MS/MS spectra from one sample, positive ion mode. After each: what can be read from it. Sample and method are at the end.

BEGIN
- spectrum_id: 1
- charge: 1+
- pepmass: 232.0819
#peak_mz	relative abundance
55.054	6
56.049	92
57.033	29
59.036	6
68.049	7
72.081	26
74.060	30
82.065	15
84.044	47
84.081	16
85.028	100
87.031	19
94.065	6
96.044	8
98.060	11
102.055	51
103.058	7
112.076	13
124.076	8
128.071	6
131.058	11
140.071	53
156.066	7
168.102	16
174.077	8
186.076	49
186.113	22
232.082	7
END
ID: Ion formula C9H14NO6+; adduct and structure open. Class: Carboxylic acids and derivatives. Confidence 1.00. Elutes at 0.9 min.

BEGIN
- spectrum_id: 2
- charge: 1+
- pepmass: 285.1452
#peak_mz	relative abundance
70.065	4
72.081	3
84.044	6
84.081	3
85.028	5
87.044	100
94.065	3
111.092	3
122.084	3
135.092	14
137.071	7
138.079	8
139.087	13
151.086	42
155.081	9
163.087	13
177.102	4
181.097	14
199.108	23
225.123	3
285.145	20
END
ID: Fragment formulas: 199.108 C9H15N2O3+, 181.097 C9H13N2O2+, 163.087 C9H11N2O+, 151.086 C8H11N2O+, 135.092 C8H11N2+, 87.044 C4H7O2+. C13H21N2O5+ fits the precursor and fragments; [M+H]+ of C13H20N2O5. Structure not assigned. Elutes at 0.9 min.

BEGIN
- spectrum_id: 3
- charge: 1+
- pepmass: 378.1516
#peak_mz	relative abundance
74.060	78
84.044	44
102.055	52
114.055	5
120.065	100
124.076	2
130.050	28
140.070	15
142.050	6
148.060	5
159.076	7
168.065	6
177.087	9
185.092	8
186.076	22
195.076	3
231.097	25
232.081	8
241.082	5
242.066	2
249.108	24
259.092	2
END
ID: Assigned ions: 120.065 C4H10NO3+, 102.055 C4H8NO2+, 84.044 C4H6NO+, 74.060 C3H8NO+. C14H24N3O9+; most likely C14H23N3O9 as [M+H]+. No structure assigned. Class: Carboxylic acids and derivatives. Confidence 0.98. Elutes at 0.9 min.
Possible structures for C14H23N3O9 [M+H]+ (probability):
  0.28 CC(O)C(NC(=O)CCC(NC(=O)CCC(N)C(=O)O)C(=O)O)C(=O)O
  0.72 something else

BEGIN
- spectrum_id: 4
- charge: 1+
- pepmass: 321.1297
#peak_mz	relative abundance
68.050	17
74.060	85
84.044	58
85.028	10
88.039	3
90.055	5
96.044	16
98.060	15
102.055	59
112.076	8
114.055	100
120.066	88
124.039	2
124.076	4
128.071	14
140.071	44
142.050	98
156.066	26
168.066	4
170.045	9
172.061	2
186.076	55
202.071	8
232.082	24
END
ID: Main product ions: 142.050 C6H8NO3+, 114.055 C5H8NO2+. C12H21N2O8+; most likely C12H20N2O8 as [M+H]+. No structure assigned. Class: Carboxylic acids and derivatives. Confidence 1.00. Elutes at 0.9 min.

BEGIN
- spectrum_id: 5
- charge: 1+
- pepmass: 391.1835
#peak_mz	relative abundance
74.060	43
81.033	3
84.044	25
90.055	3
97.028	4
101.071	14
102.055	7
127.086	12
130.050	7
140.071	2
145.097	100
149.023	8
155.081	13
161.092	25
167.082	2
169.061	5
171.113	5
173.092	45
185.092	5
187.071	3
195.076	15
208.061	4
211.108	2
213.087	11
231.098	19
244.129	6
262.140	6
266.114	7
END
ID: Assigned ions: 173.092 C7H13N2O3+, 145.097 C6H13N2O2+. C15H27N4O8+; most likely C15H26N4O8 as [M+H]+. No structure assigned. Class: Carboxylic acids and derivatives. Confidence 1.00. Elutes at 0.9 min.

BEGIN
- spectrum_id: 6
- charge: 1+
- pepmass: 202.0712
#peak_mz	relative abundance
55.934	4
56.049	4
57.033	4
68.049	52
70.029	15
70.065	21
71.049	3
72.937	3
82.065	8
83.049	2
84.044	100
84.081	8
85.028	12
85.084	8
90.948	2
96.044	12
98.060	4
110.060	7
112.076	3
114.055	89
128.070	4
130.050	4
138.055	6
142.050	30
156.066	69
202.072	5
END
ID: Main product ions: 156.066 C7H10NO3+, 142.050 C6H8NO3+, 114.055 C5H8NO2+, 84.044 C4H6NO+, 70.065 C4H8N+, 68.049 C4H6N+. Ion formula C8H12NO5+; adduct and structure open. Confidence 1.00. Elutes at 0.9 min.

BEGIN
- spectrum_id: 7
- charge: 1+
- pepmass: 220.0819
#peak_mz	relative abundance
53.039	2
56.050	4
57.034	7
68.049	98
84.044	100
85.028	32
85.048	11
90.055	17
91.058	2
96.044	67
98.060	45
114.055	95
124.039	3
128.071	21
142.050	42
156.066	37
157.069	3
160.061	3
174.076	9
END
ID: C8H14NO6+; most likely C8H13NO6 as [M+H]+. No structure assigned. Class: Carboxylic acids and derivatives. Confidence 1.00. Elutes at 0.9 min.
Possible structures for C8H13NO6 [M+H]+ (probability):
  0.37 2-[(2-methoxyacetyl)amino]pentanedioic acid, COCC(=O)NC(CCC(=O)O)C(=O)O
  0.63 something else

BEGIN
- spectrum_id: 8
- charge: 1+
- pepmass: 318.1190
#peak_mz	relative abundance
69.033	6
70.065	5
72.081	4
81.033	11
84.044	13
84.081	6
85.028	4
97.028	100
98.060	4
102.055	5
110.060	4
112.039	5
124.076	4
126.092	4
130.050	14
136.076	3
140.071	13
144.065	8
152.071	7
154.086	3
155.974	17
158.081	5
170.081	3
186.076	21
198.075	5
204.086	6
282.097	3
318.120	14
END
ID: Main product ions: 186.076 C8H12NO4+, 140.071 C7H10NO2+, 130.050 C5H8NO3+, 97.028 C5H5O2+, 84.044 C4H6NO+, 81.033 C5H5O+. Ion formula probably C13H20NO8+. Confidence 0.81. Elutes at 0.9 min.

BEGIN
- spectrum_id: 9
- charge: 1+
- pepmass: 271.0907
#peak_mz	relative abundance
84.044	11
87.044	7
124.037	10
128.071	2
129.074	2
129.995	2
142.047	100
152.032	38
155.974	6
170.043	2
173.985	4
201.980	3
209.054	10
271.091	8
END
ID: C9H16N2NaO6+; most likely C9H16N2O6 as [M+Na]+. No structure assigned. Class: Carboxylic acids and derivatives. Confidence 0.95. Elutes at 0.9 min.
Possible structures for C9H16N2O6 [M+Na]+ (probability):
  0.18 gamma-glutamylthreonine, CC(O)C(NC(=O)CCC(N)C(=O)O)C(=O)O
  0.04 Glu-Thr, CC(O)C(NC(=O)C(N)CCC(=O)O)C(=O)O
  0.78 something else

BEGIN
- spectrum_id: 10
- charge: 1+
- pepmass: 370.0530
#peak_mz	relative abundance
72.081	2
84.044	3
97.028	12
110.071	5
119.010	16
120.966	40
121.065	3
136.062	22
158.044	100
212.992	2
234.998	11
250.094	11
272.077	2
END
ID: Main product ions: 158.044 C5H5N5Na+, 136.062 C5H6N5+, 119.010 C5H4NaO2+, 97.028 C5H5O2+. Neutral formula C10H14N5O7P ([M+Na]+); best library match adenosine 5'-monophosphate, SMILES Nc1ncnc2c1ncn2C1OC(COP(=O)(O)O)C(O)C1O. (Nucleosides, nucleotides, and analogues > Purine nucleotides). Elutes at 0.9 min.

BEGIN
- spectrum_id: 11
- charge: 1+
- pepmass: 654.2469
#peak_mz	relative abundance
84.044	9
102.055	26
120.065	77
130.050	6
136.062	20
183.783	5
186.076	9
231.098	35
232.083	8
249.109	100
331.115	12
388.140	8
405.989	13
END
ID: C24H40N5O16+; most likely C12H18N2O8 as [2M+NH4]+. No structure assigned. This ion alone may not settle the call. Confidence 0.90. Elutes at 1.0 min.

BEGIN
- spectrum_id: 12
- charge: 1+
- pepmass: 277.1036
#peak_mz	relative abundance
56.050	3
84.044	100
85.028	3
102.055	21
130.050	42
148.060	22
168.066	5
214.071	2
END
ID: Fragments: 130.050 C5H8NO3+, 84.044 C4H6NO+. [M+H]+, C10H16N2O7, NC(CCC(=O)NC(CCC(=O)O)C(=O)O)C(=O)O, .gamma.-Glutamyl-L-glutamic Acid [level 2]. Elutes at 1.0 min.

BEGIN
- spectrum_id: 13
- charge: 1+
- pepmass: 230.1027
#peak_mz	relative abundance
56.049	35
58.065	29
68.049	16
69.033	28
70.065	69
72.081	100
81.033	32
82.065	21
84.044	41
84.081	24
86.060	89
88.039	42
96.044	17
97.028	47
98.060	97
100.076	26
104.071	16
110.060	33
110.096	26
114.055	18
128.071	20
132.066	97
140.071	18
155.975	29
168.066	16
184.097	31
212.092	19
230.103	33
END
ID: Peaks explained: 132.066 C5H10NO3+, 98.060 C5H8NO+, 97.028 C5H5O2+, 86.060 C4H8NO+, 72.081 C4H10N+, 70.065 C4H8N+. Ion formula C10H16NO5+; adduct and structure open. Confidence 0.98. Elutes at 1.0 min.

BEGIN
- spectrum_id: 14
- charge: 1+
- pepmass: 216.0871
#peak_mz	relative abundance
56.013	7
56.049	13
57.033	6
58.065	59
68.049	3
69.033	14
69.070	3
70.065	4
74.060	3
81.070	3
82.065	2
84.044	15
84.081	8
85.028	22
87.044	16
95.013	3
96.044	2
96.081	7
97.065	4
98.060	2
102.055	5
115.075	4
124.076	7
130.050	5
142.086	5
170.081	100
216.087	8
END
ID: Fragment formulas: 170.081 C8H12NO3+, 58.065 C3H8N+. Ion formula C9H14NO5+; adduct and structure open. Class: Carboxylic acids and derivatives. Confidence 1.00. Elutes at 1.0 min.

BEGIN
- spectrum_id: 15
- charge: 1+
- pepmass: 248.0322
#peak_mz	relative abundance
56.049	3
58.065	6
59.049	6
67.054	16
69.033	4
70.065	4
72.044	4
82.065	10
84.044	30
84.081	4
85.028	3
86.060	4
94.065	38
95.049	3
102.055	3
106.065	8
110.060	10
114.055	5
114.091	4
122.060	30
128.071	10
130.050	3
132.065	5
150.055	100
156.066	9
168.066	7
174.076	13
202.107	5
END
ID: Fragment formulas: 150.055 C8H8NO2+, 122.060 C7H8NO+, 94.065 C6H8N+. Formula C8H10NO6P, ion [M+H]+. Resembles Pyridoxal 5'-phosphate (Cc1ncc(COP(=O)(O)O)c(C=O)c1O) but not peak for peak; possibly an isomer. (Organoheterocyclic compounds / Pyridines and derivatives). Elutes at 1.0 min.

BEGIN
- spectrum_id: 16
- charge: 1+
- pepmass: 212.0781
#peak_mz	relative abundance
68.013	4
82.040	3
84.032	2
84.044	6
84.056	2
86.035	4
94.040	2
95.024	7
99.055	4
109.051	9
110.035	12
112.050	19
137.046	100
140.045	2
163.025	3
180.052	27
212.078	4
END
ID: Main product ions: 180.052 C6H6N5O2+, 137.046 C5H5N4O+. C7H10N5O3+; most likely C7H9N5O3 as [M+H]+. No structure assigned. Confidence 0.98. Elutes at 1.0 min.

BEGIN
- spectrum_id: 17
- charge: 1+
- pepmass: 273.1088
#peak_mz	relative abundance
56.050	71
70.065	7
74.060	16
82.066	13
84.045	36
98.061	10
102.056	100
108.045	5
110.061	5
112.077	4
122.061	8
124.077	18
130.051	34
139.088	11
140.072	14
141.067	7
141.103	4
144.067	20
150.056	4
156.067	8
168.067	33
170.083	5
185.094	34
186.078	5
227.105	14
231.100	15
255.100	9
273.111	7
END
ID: Ion formula C11H17N2O6+; adduct and structure open. This ion alone may not settle the call. Confidence 0.98. Elutes at 1.0 min.

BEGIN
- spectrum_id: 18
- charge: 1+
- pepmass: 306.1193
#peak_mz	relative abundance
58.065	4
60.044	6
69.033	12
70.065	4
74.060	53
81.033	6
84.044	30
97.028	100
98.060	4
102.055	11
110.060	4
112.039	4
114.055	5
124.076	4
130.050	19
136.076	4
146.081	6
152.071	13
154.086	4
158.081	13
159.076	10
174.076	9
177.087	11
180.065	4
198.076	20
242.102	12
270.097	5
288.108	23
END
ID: Ion formula probably C12H20NO8+. Confidence 0.79. Elutes at 1.0 min.

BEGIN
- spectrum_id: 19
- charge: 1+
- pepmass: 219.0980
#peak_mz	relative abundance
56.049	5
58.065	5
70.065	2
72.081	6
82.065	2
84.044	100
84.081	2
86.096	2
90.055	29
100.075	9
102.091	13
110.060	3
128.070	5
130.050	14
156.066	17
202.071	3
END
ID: The precursor loses C5H7NO3 (pyroglutamic acid) to 90.055. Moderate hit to Gamma-Glutamylalanine, CC(NC(=O)CCC(N)C(=O)O)C(=O)O; C8H14N2O5 as [M+H]+. The formula is firmer than the structure. Belongs to Carboxylic acids and derivatives. Elutes at 1.1 min.

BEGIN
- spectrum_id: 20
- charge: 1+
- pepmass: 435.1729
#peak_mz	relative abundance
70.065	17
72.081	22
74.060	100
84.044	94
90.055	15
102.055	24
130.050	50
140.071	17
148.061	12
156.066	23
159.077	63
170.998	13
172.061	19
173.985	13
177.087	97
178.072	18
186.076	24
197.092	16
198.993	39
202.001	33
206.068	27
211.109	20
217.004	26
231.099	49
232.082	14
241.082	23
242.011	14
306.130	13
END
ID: Peaks explained: 177.087 C6H13N2O4+, 84.044 C4H6NO+, 74.060 C3H8NO+. C16H27N4O10+; most likely C16H26N4O10 as [M+H]+. No structure assigned. Confidence 0.99. Elutes at 1.1 min.
Possible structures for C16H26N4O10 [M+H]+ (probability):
  0.08 CC(O)C(NC(=O)C(CCC(=O)O)NC(=O)CCC(N)C(=O)O)C(=O)NCC(=O)O (in silico)
  0.06 CC(NC(=O)C(CCC(=O)O)NC(=O)CCC(N)C(=O)O)C(=O)NC(CO)C(=O)O (in silico)
  0.86 something else

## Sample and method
Organism: Burkholderia
Mass spectrometer: Orbitrap ID-X
Study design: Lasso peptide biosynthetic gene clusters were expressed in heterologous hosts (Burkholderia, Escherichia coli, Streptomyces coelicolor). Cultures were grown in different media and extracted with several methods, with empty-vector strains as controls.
Sample metadata: method: Orbitrap ID-X LC-MS/MS; medium: M20; extract: methanol pellet extraction
Dataset: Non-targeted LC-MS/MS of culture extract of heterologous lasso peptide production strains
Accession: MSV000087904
